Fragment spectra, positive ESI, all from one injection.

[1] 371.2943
strong (>30%): 81.0699 [C6H9+] 95.0855 [C7H11+] 371.2944 [precursor]
medium (5-30%): 55.0546 [C4H7+] 67.0544 [C5H7+] 79.0543 [C6H7+] 83.0855 [C6H11+] 91.0542 [C7H7+] 93.0699 [C7H9+] 105.0699 [C8H9+] 107.0856 [C8H11+] 109.1012 [C8H13+] 115.0754 [C6H11O2+] 119.0856 [C9H11+] 121.1012 [C9H13+] 133.0609 133.1012 [C10H13+] 135.1169 [C10H15+] 145.1013 [C11H13+] 147.1168 [C11H15+] 149.1325 [C11H17+] 159.1169 [C12H15+] 161.1325 [C12H17+] 175.1483 [C13H19+ (loss of C12H20O2)] 189.1637 [C14H21+ (loss of C11H18O2)] 201.1639 [C15H21+ (loss of C10H18O2)] 215.1796 [C16H23+ (loss of C9H16O2)] 339.2681 [C24H35O+ (loss of CH4O)]
ID: Composition C25H39O2+; not identified further. Observed at 3.0 min.

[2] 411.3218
strong (>30%): 84.0444 [C4H6NO+] 129.0659 [C5H9N2O2+] 130.0499 [C5H8NO3+]
medium (5-30%): 67.0544 [C5H7+] 69.0700 [C5H9+] 81.0699 [C6H9+] 83.0604 [C4H7N2+] 84.0808 [C5H10N+] 95.0855 [C7H11+] 101.0710 [C4H9N2O+] 112.9998 147.0764 [C5H11N2O3+] 265.2525 [C18H33O+ (loss of C5H10N2O3)]
weak (<5%): 55.0546 [C4H7+] 56.0498 57.0702 83.0855 [C6H11+] 93.0701 97.1012 102.0550 109.1013 121.1012 135.1169 282.2789 394.2944 411.3181 [precursor]
ID: Ion C23H43N2O4+, likely [M+H]+ of C23H42N2O4; structure open. Likely class: Carboxylic acids and derivatives. Observed at 3.1 min.

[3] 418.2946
strong (>30%): 136.0758 [C8H10NO+] 165.0547 [C9H9O3+] 182.0813 [C9H12NO3+]
medium (5-30%): 67.0544 [C5H7+] 86.0964 [C5H12N+] 91.0543 [C7H7+] 119.0491 [C8H7O+] 123.0441 [C7H7O2+] 132.1020 [C6H14NO2+] 147.0440 [C9H7O2+]
weak (<5%): 55.0546 69.0700 [C5H9+] 79.0544 81.0699 [C6H9+] 83.0856 93.0699 95.0492 95.0856 106.0501 121.1010 372.2899 418.2951 [precursor]
ID: Ion C25H40NO4+, likely [M+H]+ of C25H39NO4; structure open. Likely class: Carboxylic acids and derivatives. Observed at 3.1 min.

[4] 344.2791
strong (>30%): 60.0447 [C2H6NO+] 106.0499 [C3H8NO3+]
medium (5-30%): 57.0702 [C4H9+] 67.0544 [C5H7+] 69.0700 [C5H9+] 71.0856 [C5H11+] 81.0699 [C6H9+] 83.0856 [C6H11+] 86.0964 88.0393 [C3H6NO2+] 95.0856 [C7H11+]
weak (<5%): 55.0546 [C4H7+] 58.9953 70.0652 72.0808 85.1012 [C6H13+] 87.0264 97.1014 [C7H13+] 109.1012 [C8H13+] 116.0708 240.2686
ID: Level 2: Ser-C16:0 | C19H37NO4 | [M+H]+ | CCCCCCCCCCCCCCCC(=O)NC(CO)C(=O)O Branching and double-bond position are not determined by this spectrum. Observed at 3.1 min.

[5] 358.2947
strong (>30%): 74.0601 [C3H8NO+] 102.0551 [C4H8NO2+] 120.0656 [C4H10NO3+]
medium (5-30%): 56.0498 [C3H6N+] 57.0702 [C4H9+] 71.0856 [C5H11+] 81.0699 [C6H9+] 95.0856 [C7H11+]
weak (<5%): 55.0546 67.0544 [C5H7+] 69.0700 [C5H9+] 83.0856 [C6H11+] 84.0444 [C4H6NO+] 85.1014 [C6H13+] 86.0966 90.0550 93.0701 109.1012 [C8H13+] 269.2311 340.2834
ID: Level 2: Thr-C16:0 | C20H39NO4 | [M+H]+ | CCCCCCCCCCCCCCCC(=O)NC(C(=O)O)C(C)O The spectrum does not separate it from CCCCCCCCCCCCCCCC(=O)NC(CCO)C(=O)O. Observed at 3.1 min.

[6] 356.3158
strong (>30%): 72.0809 [C4H10N+] 118.0863 [C5H12NO2+]
medium (5-30%): 55.0546 [C4H7+] 57.0702 [C4H9+]
weak (<5%): 67.0544 69.0701 71.0856 [C5H11+] 81.0699 [C6H9+] 85.1012 86.0059 90.0550 [C3H8NO2+] 95.0855 [C7H11+] 109.1013 356.3145 [precursor]
ID: Ion C21H42NO3+, likely [M+H]+ of C21H41NO3; structure open. Observed at 3.3 min.
Structure candidates for C21H41NO3 [M+H]+, most likely first: N-Palmitoyl valine, CCCCCCCCCCCCCCCC(=O)NC(C(=O)O)C(C)C: 30%; 2-(hexadecanoylamino)pentanoic acid, CCCCCCCCCCCCCCCC(=O)NC(CCC)C(=O)O: 4%; other: 66%

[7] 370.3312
strong (>30%): 86.0964 [C5H12N+] 132.1020 [C6H14NO2+]
medium (5-30%): 57.0702 [C4H9+] 81.0699 [C6H9+] 95.0855 [C7H11+]
weak (<5%): 55.0546 67.0544 [C5H7+] 69.0700 [C5H9+] 71.0856 [C5H11+] 83.0855 85.1012 109.1012
ID: Ion C22H44NO3+, likely [M+H]+ of C22H43NO3; structure open. Observed at 3.3 min.
Structure candidates for C22H43NO3 [M+H]+, most likely first: Leu-C16:0, CCCCCCCCCCCCCCCC(=O)NC(CC(C)C)C(=O)O: 30%; N-Palmitoyl isoleucine, CCCCCCCCCCCCCCCC(=O)NC(C(=O)O)C(C)CC: 9%; other: 61%

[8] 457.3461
strong (>30%): 86.0964 [C5H12N+] 298.2562 [C18H36NS+ (loss of C7H13NO3)] 457.3453 [precursor]
medium (5-30%): 55.0546 [C4H7+] 57.0702 [C4H9+] 67.0544 [C5H7+] 69.0700 [C5H9+] 71.0856 [C5H11+] 81.0699 [C6H9+] 83.0857 [C6H11+] 87.0264 [C4H7S+] 95.0856 [C7H11+] 99.0264 [C5H7S+] 116.0529 [C5H10NS+] 132.1020 [C6H14NO2+] 140.1069 [C8H14NO+] 172.0791 [C8H14NOS+] 240.2687 [C16H34N+] 354.3367 [C22H44NO2+ (loss of C3H5NOS)] 440.3196 [C25H46NO3S+ (loss of NH3)]
weak (<5%): 56.0498 [C3H6N+] 70.0653 [C4H8N+] 74.0059 [C2H4NS+] 93.0699 [C7H9+] 97.1013 [C7H13+] 281.2288 308.3315 [C21H42N+ (loss of C4H7NO3S)] 411.3405 [C24H47N2OS+ (loss of CH2O2)]
ID: Ion C25H49N2O3S+, likely [M+H]+ of C25H48N2O3S; structure open. Likely class: Carboxylic acids and derivatives. Observed at 3.4 min.

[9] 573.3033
strong (>30%): 313.2739 [C19H37O3+]
medium (5-30%): 55.0545 [C4H7+] 57.0702 [C4H9+] 60.0448 67.0543 [C5H7+] 69.0700 [C5H9+] 71.0856 [C5H11+] 81.0699 [C6H9+] 83.0856 [C6H11+] 85.1012 [C6H13+] 95.0858 [C7H11+] 98.9843 [H4O4P+] 155.0102 [C3H8O5P+] 264.2673 282.2792 283.2824 555.5174
weak (<5%): 57.0338 59.0495 70.0652 81.0335 86.0600 97.1013 109.1012 184.0732 239.2368 401.2904
ID: [M+H]+ of LPI 16:0, C25H49O12P. Observed at 3.7 min.

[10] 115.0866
strong (>30%): 70.0652 [C4H8N+ (loss of CH3NO)]
medium (5-30%): 56.0498 [C3H6N+ (loss of C2H5NO)] 73.0397 [C2H5N2O+ (loss of C3H6)] 73.0761 97.0761 98.0237 115.0869 [precursor]
weak (<5%): 59.0369 67.0292 70.0289 [C3H4NO+ (loss of C2H7N)] 72.0807 [C4H10N+ (loss of HNCO)] 82.0526 87.0442
ID: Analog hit: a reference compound | CCCCNNC(C)=O | [M+H]+ | delta -16.0313 | -CH4. (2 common, 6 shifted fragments) That gives C5H10N2O ([M+H]+). Treat the relationship as a lead only. Observed at 5.2 min.

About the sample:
Organism or sample type: Mus musculus
Acquired on: Q Exactive
Preparation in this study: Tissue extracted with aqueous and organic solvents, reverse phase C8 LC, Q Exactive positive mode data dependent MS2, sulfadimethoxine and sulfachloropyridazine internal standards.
Health: Chagas disease
Material: small intestine tissue
Time: 89 days post infection
Setting: duodenum
Method: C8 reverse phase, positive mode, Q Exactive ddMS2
Distance from anus: 50 cm
Treatment: Trypanosoma cruzi infection
Data set: Mice GIMap Small-Intestine Positive
